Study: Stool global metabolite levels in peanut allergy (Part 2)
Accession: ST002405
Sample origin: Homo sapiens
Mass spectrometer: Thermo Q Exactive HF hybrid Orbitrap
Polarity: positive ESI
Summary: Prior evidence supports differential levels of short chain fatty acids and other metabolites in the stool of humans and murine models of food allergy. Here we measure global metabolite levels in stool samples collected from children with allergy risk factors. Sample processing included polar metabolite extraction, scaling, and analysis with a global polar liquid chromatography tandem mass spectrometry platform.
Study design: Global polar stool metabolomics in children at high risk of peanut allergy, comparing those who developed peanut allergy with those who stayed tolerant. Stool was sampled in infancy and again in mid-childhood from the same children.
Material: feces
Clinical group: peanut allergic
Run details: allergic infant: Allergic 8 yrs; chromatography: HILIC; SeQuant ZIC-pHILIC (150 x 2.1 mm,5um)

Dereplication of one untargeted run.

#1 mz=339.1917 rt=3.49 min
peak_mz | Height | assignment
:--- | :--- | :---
55.055 | 5 | C4H7+
83.086 | 2 | 
91.055 | 4 | 
93.070 | 2 | 
95.050 | 2 | 
108.081 | 2 | 
126.092 | 3 | 
136.076 | 37 | C8H10NO+
164.071 | 43 | C9H10NO2+
182.081 | 100 | C9H12NO3+
196.097 | 11 | C10H14NO3+
339.192 | 6 | precursor
Call: Ion formula C17H27N2O5+; adduct and structure open. Another ion of the same compound would help confirm this.

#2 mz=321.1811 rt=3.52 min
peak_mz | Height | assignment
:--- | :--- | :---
55.055 | 33 | C4H7+
83.086 | 16 | C6H11+
93.058 | 5 | 
108.081 | 76 | C7H10N+
126.092 | 25 | C7H12NO+
136.076 | 28 | C8H10NO+
150.091 | 52 | C9H12NO+
168.102 | 87 | C9H14NO2+
178.086 | 46 | C10H12NO2+
196.097 | 34 | C10H14NO3+
275.175 | 43 | C16H23N2O2+ (loss of CH2O2)
293.186 | 18 | C16H25N2O3+ (loss of CO)
303.170 | 77 | C17H23N2O3+ (loss of H2O)
321.181 | 100 | precursor
Call: Ion C17H25N2O4+, likely [M+H]+ of C17H24N2O4; structure open.

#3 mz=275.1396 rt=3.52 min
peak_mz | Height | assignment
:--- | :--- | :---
70.066 | 100 | C4H8N+
79.055 | 2 | 
91.055 | 3 | 
105.070 | 3 | 
108.081 | 3 | 
119.086 | 2 | 
132.081 | 3 | 
150.091 | 7 | C9H12NO+
275.139 | 41 | precursor
Call: Ion C15H19N2O3+, likely [M+H]+ of C15H18N2O3; structure open.

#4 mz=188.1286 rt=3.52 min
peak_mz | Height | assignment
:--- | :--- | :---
57.035 | 7 | C3H5O+
71.050 | 2 | 
72.081 | 25 | C4H10N+
86.097 | 100 | C5H12N+
118.087 | 13 | C5H12NO2+ (loss of C4H6O)
132.102 | 43 | C6H14NO2+ (loss of C3H4O)
142.123 | 38 | C8H16NO+ (loss of CH2O2)
188.129 | 2 | precursor
Call: Ion C9H18NO3+, likely [M+H]+ of C9H17NO3; structure open. Likely class: Carboxylic acids and derivatives.

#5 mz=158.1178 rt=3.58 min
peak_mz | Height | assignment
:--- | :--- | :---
55.055 | 5 | C4H7+
56.050 | 1 | 
67.055 | 1 | C5H7+ (loss of C3H9NO2)
69.071 | 14 | C5H9+ (loss of C3H7NO2)
70.066 | 2 | C4H8N+ (loss of C4H8O2)
84.081 | 1 | 
95.086 | 1 | 
97.065 | 20 | C6H9O+ (loss of C2H7NO)
97.102 | 5 | C7H13+ (loss of CH3NO2)
112.113 | 2 | C7H14N+ (loss of CH2O2)
140.107 | 7 | C8H14NO+ (loss of H2O)
158.118 | 100 | precursor
Call: Ion formula C8H16NO2+; adduct and structure open.

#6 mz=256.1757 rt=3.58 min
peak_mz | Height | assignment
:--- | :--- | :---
89.060 | 66 | C4H9O2+
105.070 | 7 | C8H9+
133.086 | 52 | C6H13O3+
151.096 | 6 | C6H15O4+
177.113 | 11 | C8H17O4+ (loss of C2H9NO2)
195.123 | 5 | C8H19O5+ (loss of C2H7NO)
238.146 | 2 | 
239.149 | 100 | C10H23O6+ (loss of NH3)
Call: Best structure, with high confidence: pentaethylene glycol, OCCOCCOCCOCCOCCO (C10H22O6, [M+NH4]+). Likely class: Organooxygen compounds.
Structure candidates for C10H22O6 [M+NH4]+, most likely first: pentaethylene glycol, OCCOCCOCCOCCOCCO, p=90%; something else, p=10%

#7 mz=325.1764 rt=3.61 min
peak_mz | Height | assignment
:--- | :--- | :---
55.055 | 15 | C4H7+
83.086 | 9 | C6H11+
91.055 | 5 | C7H7+
93.070 | 3 | 
108.081 | 3 | 
126.092 | 48 | C7H12NO+
136.076 | 38 | C8H10NO+
164.071 | 51 | C9H10NO2+
182.081 | 100 | C9H12NO3+
200.092 | 3 | 
289.179 | 3 | 
307.194 | 4 | 
308.150 | 4 | C16H22NO5+ (loss of NH3)
325.176 | 15 | precursor
Call: Ion formula probably C16H25N2O5+. Another ion of the same compound would help confirm this.

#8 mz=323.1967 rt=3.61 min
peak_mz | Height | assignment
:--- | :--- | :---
67.055 | 7 | C5H7+
91.055 | 4 | C7H7+
108.081 | 54 | C7H10N+
120.081 | 8 | C8H10N+
121.089 | 5 | 
124.076 | 11 | C7H10NO+
138.091 | 6 | C8H12NO+
166.087 | 10 | C9H12NO2+
168.102 | 100 | C9H14NO2+
180.102 | 32 | C10H14NO2+
182.081 | 5 | C9H12NO3+
245.165 | 6 | C15H21N2O+ (loss of C2H6O3)
305.186 | 40 | C17H25N2O3+ (loss of H2O)
323.197 | 19 | precursor
Call: Ion formula probably C17H27N2O4+.

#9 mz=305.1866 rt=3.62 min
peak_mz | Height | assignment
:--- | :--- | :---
55.055 | 4 | C4H7+
67.055 | 7 | C5H7+
95.086 | 4 | C7H11+
108.081 | 10 | C7H10N+
120.081 | 12 | C8H10N+
121.089 | 10 | 
124.076 | 7 | C7H10NO+
138.091 | 12 | C8H12NO+
164.071 | 5 | C9H10NO2+
166.086 | 22 | C9H12NO2+
168.102 | 6 | C9H14NO2+
180.102 | 100 | C10H14NO2+
245.165 | 14 | C15H21N2O+ (loss of C2H4O2)
305.186 | 49 | precursor
Call: Ion formula C17H25N2O3+; adduct and structure open.

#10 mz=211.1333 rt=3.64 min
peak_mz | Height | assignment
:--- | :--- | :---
67.055 | 20 | C5H7+
69.071 | 16 | C5H9+
79.055 | 21 | C6H7+
81.070 | 21 | C6H9+
91.055 | 28 | C7H7+
105.070 | 36 | C8H9+
133.101 | 100 | C10H13+ (loss of C2H6O3)
147.117 | 43 | C11H15+ (loss of CH2O2 + H2O)
151.112 | 98 | C10H15O+ (loss of C2H4O2)
155.071 | 27 | C8H11O3+ (loss of C4H8)
165.127 | 18 | C11H17O+ (loss of CH2O2)
175.112 | 27 | C12H15O+ (loss of 2 H2O)
193.122 | 72 | C12H17O2+ (loss of H2O)
211.130 | 53 | 
Call: Jasmonic acid, C12H18O3, [M+H]+, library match (level 2). SMILES CCC=CCC1C(=O)CCC1CC(=O)O. Compound class: Lipids and lipid-like molecules > Fatty Acyls.

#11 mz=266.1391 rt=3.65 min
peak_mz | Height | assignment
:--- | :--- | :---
55.055 | 3 | C4H7+
69.071 | 1 | C5H9+
93.058 | 1 | 
100.076 | 9 | C5H10NO+
107.050 | 5 | C7H7O+
118.086 | 3 | C5H12NO2+
124.076 | 1 | C7H10NO+
137.047 | 5 | C7H7NO2+•
151.064 | 1 | 
152.071 | 17 | C8H10NO2+
166.087 | 3 | C9H12NO2+
166.123 | 4 | C10H16NO+
248.128 | 1 | C14H18NO3+ (loss of H2O)
266.138 | 100 | precursor
Call: Ion formula C14H20NO4+; adduct and structure open.

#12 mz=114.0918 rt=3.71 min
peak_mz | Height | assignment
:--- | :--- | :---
55.055 | 1 | C4H7+ (loss of C2H5NO)
68.051 | 1 | C4H6N+ (loss of C2H6O)
69.071 | 6 | C5H9+ (loss of CH3NO)
70.066 | 1 | C4H8N+ (loss of C2H4O)
72.082 | 1 | C4H10N+ (loss of C2H2O)
79.055 | 7 | C6H7+ (loss of H2O + NH3)
96.081 | 5 | C6H10N+ (loss of H2O)
97.065 | 2 | C6H9O+ (loss of NH3)
114.092 | 100 | precursor
Call: Ion formula C6H12NO+; adduct and structure open.

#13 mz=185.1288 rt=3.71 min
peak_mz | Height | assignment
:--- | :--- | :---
55.055 | 32 | C4H7+
79.055 | 3 | 
81.947 | 2 | 
83.086 | 25 | C6H11+
98.061 | 3 | 
101.071 | 3 | 
107.086 | 3 | 
107.873 | 2 | 
121.102 | 9 | 
126.092 | 100 | C7H12NO+ (loss of C2H5NO)
139.112 | 3 | 
167.106 | 3 | 
168.102 | 8 | C9H14NO2+ (loss of NH3)
185.129 | 70 | precursor
Call: Ion formula C9H17N2O2+; adduct and structure open.

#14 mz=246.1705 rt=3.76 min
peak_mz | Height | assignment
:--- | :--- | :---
58.930 | 2 | 
71.972 | 2 | 
79.055 | 7 | C6H7+
91.055 | 7 | C7H7+
105.070 | 11 | C8H9+
107.086 | 10 | C8H11+
133.101 | 16 | C10H13+
147.117 | 20 | C11H15+ (loss of CH9NO4)
165.128 | 9 | C11H17O+ (loss of CH7NO3)
175.112 | 3 | 
193.122 | 100 | C12H17O2+ (loss of 2 H2O + NH3)
211.096 | 3 | 
211.133 | 16 | C12H19O3+ (loss of H2O + NH3)
229.142 | 2 | 
Call: Ion C12H24NO4+, likely [M+NH4]+ of C12H20O4; structure open.

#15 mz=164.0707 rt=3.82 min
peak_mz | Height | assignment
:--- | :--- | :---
55.019 | 2 | C3H3O+
91.055 | 5 | C7H7+ (loss of C2H3NO2)
94.066 | 5 | C6H8N+ (loss of C3H2O2)
95.050 | 1 | C6H7O+ (loss of C3H3NO)
104.050 | 2 | C7H6N+ (loss of C2H4O2)
117.058 | 1 | 
118.065 | 4 | C8H8N+ (loss of CH2O2)
119.049 | 2 | C8H7O+ (loss of CH3NO)
122.060 | 13 | C7H8NO+ (loss of C2H2O)
136.076 | 7 | C8H10NO+ (loss of CO)
146.060 | 2 | C9H8NO+ (loss of H2O)
164.071 | 100 | precursor
Call: Ion C9H10NO2+, likely [M+H]+ of C9H9NO2; structure open.
Structure candidates for C9H9NO2 [M+H]+, most likely first: O=C1CCc2cccc(O)c2N1, p=25%; 5-hydroxy-3,4-dihydro-2(1h)-quinolinone, O=C1CCc2c(O)cccc2N1, p=11%; O=C1CCc2cc(O)ccc2N1, p=6%; something else, p=58%

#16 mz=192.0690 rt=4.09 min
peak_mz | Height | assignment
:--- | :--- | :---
56.050 | 34 | C3H6N+
61.011 | 37 | C2H5S+
77.938 | 5 | 
79.033 | 4 | 
98.060 | 47 | C5H8NO+ (loss of C2H6O2S)
104.053 | 72 | C4H10NS+ (loss of C3H4O3)
107.873 | 5 | 
133.032 | 24 | C5H9O2S+ (loss of C2H5NO)
144.066 | 100 | C6H10NO3+ (loss of CH4S)
146.063 | 37 | C6H12NOS+ (loss of CH2O2)
150.059 | 68 | C5H12NO2S+ (loss of C2H2O)
174.058 | 5 | 
186.122 | 4 | 
192.067 | 12 | precursor
Call: [M+H]+ of N-acetyl-dl-methionine (C7H13NO3S); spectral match. CSCCC(NC(C)=O)C(=O)O The isomer CCCC(=O)NC(CS)C(=O)O fits about as well. (Carboxylic acids and derivatives)

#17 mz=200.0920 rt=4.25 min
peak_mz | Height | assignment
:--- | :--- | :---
56.050 | 2 | 
81.034 | 7 | C5H5O+
84.045 | 13 | C4H6NO+
98.060 | 3 | 
108.082 | 3 | 
114.066 | 13 | 
126.091 | 17 | C7H12NO+ (loss of C2H2O3)
130.050 | 2 | 
140.071 | 18 | C7H10NO2+ (loss of C2H4O2)
154.086 | 100 | C8H12NO2+ (loss of CH2O2)
164.071 | 5 | C9H10NO2+ (loss of 2 H2O)
182.081 | 9 | C9H12NO3+ (loss of H2O)
182.117 | 2 | 
200.092 | 51 | precursor
Call: Ion formula C9H14NO4+; adduct and structure open. Likely class: Carboxylic acids and derivatives.

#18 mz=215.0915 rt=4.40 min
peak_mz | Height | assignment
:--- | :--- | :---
70.066 | 10 | 
72.082 | 7 | 
79.055 | 6 | C6H7+
81.071 | 8 | C6H9+
109.065 | 13 | C7H9O+
116.071 | 21 | 
137.060 | 11 | C8H9O2+ (loss of C2H6O3)
151.076 | 10 | C9H11O2+ (loss of CH2O2 + H2O)
155.070 | 100 | C8H11O3+ (loss of C2H4O2)
156.102 | 9 | 
169.086 | 6 | C9H13O3+ (loss of CH2O2)
179.071 | 9 | C10H11O3+ (loss of 2 H2O)
197.081 | 15 | C10H13O4+ (loss of H2O)
215.089 | 5 | 
Call: The ion is best explained as C10H15O5+.

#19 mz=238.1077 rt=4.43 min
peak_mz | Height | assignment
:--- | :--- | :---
68.050 | 7 | C4H6N+
84.045 | 6 | C4H6NO+
91.055 | 7 | C7H7+
114.055 | 7 | C5H8NO2+
136.076 | 15 | C8H10NO+
142.050 | 34 | C6H8NO3+ (loss of C6H8O)
164.071 | 12 | C9H10NO2+ (loss of C3H6O2)
165.055 | 4 | C9H9O3+ (loss of C3H7NO)
182.082 | 11 | C9H12NO3+ (loss of C3H4O)
190.086 | 6 | C11H12NO2+ (loss of CH4O2)
192.103 | 11 | C11H14NO2+ (loss of CH2O2)
197.080 | 4 | 
220.097 | 6 | C12H14NO3+ (loss of H2O)
238.107 | 100 | precursor
Call: Ion formula probably C12H16NO4+.

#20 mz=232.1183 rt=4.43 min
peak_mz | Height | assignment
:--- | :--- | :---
77.940 | 7 | 
79.055 | 8 | C6H7+
81.071 | 15 | C6H9+
105.070 | 14 | C8H9+
109.065 | 8 | C7H9O+
151.076 | 26 | C9H11O2+ (loss of CH7NO3)
155.071 | 100 | C8H11O3+ (loss of C2H7NO2)
169.086 | 17 | C9H13O3+ (loss of CH5NO2)
179.070 | 24 | C10H11O3+ (loss of 2 H2O + NH3)
197.081 | 77 | C10H13O4+ (loss of H2O + NH3)
214.090 | 8 | 
214.144 | 34 | 
215.091 | 36 | C10H15O5+ (loss of NH3)
232.115 | 12 | 
Call: Ion C10H18NO5+, likely [M+NH4]+ of C10H14O5; structure open.

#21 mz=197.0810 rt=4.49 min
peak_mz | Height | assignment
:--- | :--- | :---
79.055 | 63 | C6H7+
81.071 | 50 | C6H9+
91.055 | 44 | C7H7+
105.070 | 60 | C8H9+ (loss of C2H4O4)
107.049 | 41 | C7H7O+ (loss of C3H6O3)
123.081 | 54 | C8H11O+ (loss of C2H2O3)
133.065 | 86 | C9H9O+ (loss of CH2O2 + H2O)
137.060 | 79 | C8H9O2+ (loss of C2H4O2)
151.075 | 100 | C9H11O2+ (loss of CH2O2)
153.103 | 37 | 
155.070 | 71 | C8H11O3+ (loss of C2H2O)
156.102 | 78 | 
179.069 | 79 | 
197.080 | 72 | precursor
Call: Ion formula C10H13O4+; adduct and structure open.

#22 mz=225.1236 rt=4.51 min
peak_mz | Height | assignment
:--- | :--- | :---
55.055 | 18 | C4H7+
85.888 | 4 | 
125.071 | 10 | C6H9N2O+
148.076 | 4 | C9H10NO+ (loss of C2H7NO2)
161.107 | 17 | C10H13N2+ (loss of CH2O2 + H2O)
164.107 | 26 | C10H14NO+ (loss of CH3NO2)
179.125 | 9 | 
182.118 | 17 | C10H16NO2+ (loss of HNCO)
184.037 | 5 | 
190.087 | 9 | C11H12NO2+ (loss of H2O + NH3)
207.113 | 97 | C11H15N2O2+ (loss of H2O)
208.061 | 4 | 
208.097 | 8 | C11H14NO3+ (loss of NH3)
225.124 | 100 | precursor
Call: Ion formula C11H17N2O3+; adduct and structure open.

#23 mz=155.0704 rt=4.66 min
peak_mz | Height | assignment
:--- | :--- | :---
55.055 | 15 | C4H7+
67.055 | 12 | C5H7+ (loss of C3H4O3)
79.055 | 18 | C6H7+ (loss of C2H4O3)
81.071 | 52 | C6H9+ (loss of C2H2O3)
93.070 | 13 | C7H9+ (loss of CH2O3)
95.050 | 47 | C6H7O+ (loss of C2H4O2)
98.985 | 17 | 
109.065 | 100 | C7H9O+ (loss of CH2O2)
111.081 | 28 | C7H11O+ (loss of CO2)
125.060 | 51 | C7H9O2+ (loss of CH2O)
127.076 | 16 | C7H11O2+ (loss of CO)
137.060 | 18 | C8H9O2+ (loss of H2O)
137.071 | 18 | 
155.070 | 95 | precursor
Call: Ion formula C8H11O3+; adduct and structure open.

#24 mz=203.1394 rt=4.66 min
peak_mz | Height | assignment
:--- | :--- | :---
86.097 | 100 | C5H12N+
116.050 | 9 | 
129.055 | 7 | C6H9O3+ (loss of C3H10N2)
132.102 | 9 | C6H14NO2+ (loss of C3H5NO)
144.044 | 7 | 
157.134 | 3 | 
162.055 | 58 | 
203.139 | 11 | precursor
Call: Ion formula C9H19N2O3+; adduct and structure open. Likely class: Carboxylic acids and derivatives.
Structure candidates for C9H18N2O3 [M+H]+, most likely first: Ala-Ile, CCC(C)C(NC(=O)C(C)N)C(=O)O, p=8%; Leu-ala, CC(C)CC(N)C(=O)NC(C)C(=O)O, p=4%; Ala-Leu, CC(C)CC(NC(=O)C(C)N)C(=O)O, p=3%; something else, p=85%

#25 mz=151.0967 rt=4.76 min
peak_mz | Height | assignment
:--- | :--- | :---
57.034 | 100 | C3H5O+ (loss of C3H10O3)
59.050 | 19 | C3H7O+ (loss of C3H8O3)
67.055 | 7 | C5H7+ (loss of CH8O4)
73.029 | 7 | C3H5O2+ (loss of C3H10O2)
75.045 | 100 | C3H7O2+ (loss of C3H8O2)
91.055 | 7 | 
93.055 | 6 | C3H9O3+ (loss of C3H6O)
95.086 | 9 | 
105.070 | 16 | 
109.065 | 11 | 
123.081 | 14 | 
133.086 | 11 | C6H13O3+ (loss of H2O)
133.101 | 6 | 
151.097 | 6 | precursor
Call: Ion C6H15O4+, likely [M+H]+ of C6H14O4; structure open.

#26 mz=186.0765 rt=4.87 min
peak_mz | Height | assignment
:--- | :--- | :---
68.050 | 4 | 
84.081 | 5 | C5H10N+
98.061 | 3 | 
112.076 | 31 | C6H10NO+ (loss of C2H2O3)
140.071 | 100 | C7H10NO2+ (loss of CH2O2)
140.107 | 13 | 
168.102 | 12 | 
186.076 | 25 | precursor
Call: Ion C8H12NO4+, likely [M+H]+ of C8H11NO4; structure open.
Structure candidates for C8H11NO4 [M+H]+, most likely first: CC(=O)CN1C(=O)CCC1C(=O)O (in silico), p=9%; 1-(2-oxopropanoyl)pyrrolidine-2-carboxylic acid, CC(=O)C(=O)N1CCCC1C(=O)O, p=5%; something else, p=86%

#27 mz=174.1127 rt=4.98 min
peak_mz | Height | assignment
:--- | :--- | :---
55.055 | 4 | C4H7+
56.050 | 4 | 
69.071 | 4 | C5H9+
70.066 | 3 | 
71.074 | 3 | 
82.066 | 4 | 
100.076 | 28 | C5H10NO+ (loss of C3H6O2)
108.081 | 3 | 
110.097 | 8 | C7H12N+ (loss of CH2O2 + H2O)
114.092 | 8 | C6H12NO+ (loss of C2H4O2)
128.107 | 100 | C7H14NO+ (loss of CH2O2)
156.102 | 50 | C8H14NO2+ (loss of H2O)
174.113 | 22 | precursor
Call: Ion C8H16NO3+, likely [M+H]+ of C8H15NO3; structure open. Likely class: Carboxylic acids and derivatives.
Structure candidates for C8H15NO3 [M+H]+, most likely first: 3-methyl-2-(2-oxopropylamino)butanoic acid, CC(=O)CNC(C(=O)O)C(C)C, p=44%; 2,6,6-trimethylmorpholine-3-carboxylic acid, CC1OC(C)(C)CNC1C(=O)O, p=7%; CC(C=O)NC(C(=O)O)C(C)C, p=5%; something else, p=44%

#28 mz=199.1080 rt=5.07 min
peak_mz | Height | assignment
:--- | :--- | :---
70.066 | 38 | C4H8N+
79.055 | 3 | C6H7+
82.066 | 5 | C5H8N+
93.070 | 3 | C7H9+
94.066 | 17 | C6H8N+
121.076 | 4 | C7H9N2+ (loss of C2H6O3)
135.081 | 3 | 
153.090 | 3 | 
156.102 | 59 | C8H14NO2+ (loss of HNCO)
158.081 | 4 | C7H12NO3+ (loss of C2H3N)
163.087 | 16 | C9H11N2O+ (loss of 2 H2O)
181.098 | 38 | C9H13N2O2+ (loss of H2O)
182.081 | 7 | C9H12NO3+ (loss of NH3)
199.108 | 100 | precursor
Call: Ion formula C9H15N2O3+; adduct and structure open.

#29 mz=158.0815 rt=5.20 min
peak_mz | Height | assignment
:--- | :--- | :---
56.050 | 4 | C3H6N+
69.034 | 4 | C4H5O+ (loss of C3H7NO2)
84.045 | 31 | C4H6NO+ (loss of C3H6O2)
84.081 | 2 | 
89.927 | 1 | 
95.050 | 2 | 
98.061 | 1 | 
112.076 | 64 | C6H10NO+ (loss of CH2O2)
113.029 | 2 | 
116.071 | 4 | C5H10NO2+ (loss of C2H2O)
117.075 | 4 | 
130.087 | 4 | C6H12NO2+ (loss of CO)
140.071 | 6 | C7H10NO2+ (loss of H2O)
158.081 | 100 | precursor
Call: Ion formula C7H12NO3+; adduct and structure open. Likely class: Carboxylic acids and derivatives.
Structure candidates, most likely first: 2-(ethylamino)pentanedioic acid, CCNC(CCC(=O)O)C(=O)O as [M+H-H2O]+, p=10%; 1-ethyl-5-oxopyrrolidine-2-carboxylic acid, CCN1C(=O)CCC1C(=O)O as [M+H]+, p=6%; something else, p=84%

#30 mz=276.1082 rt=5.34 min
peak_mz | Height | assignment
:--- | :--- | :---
69.034 | 5 | C4H5O+
80.050 | 3 | 
81.034 | 4 | 
84.045 | 8 | C4H6NO+
96.045 | 22 | C5H6NO+
97.029 | 3 | 
98.061 | 8 | C5H8NO+
109.029 | 4 | 
126.055 | 16 | C6H8NO2+
138.055 | 100 | C7H8NO2+
144.066 | 22 | C6H10NO3+
168.066 | 35 | C8H10NO3+
186.076 | 34 | C8H12NO4+ (loss of C3H6O3)
276.107 | 18 | precursor
Call: Ion formula C11H18NO7+; adduct and structure open. Likely class: Organooxygen compounds.
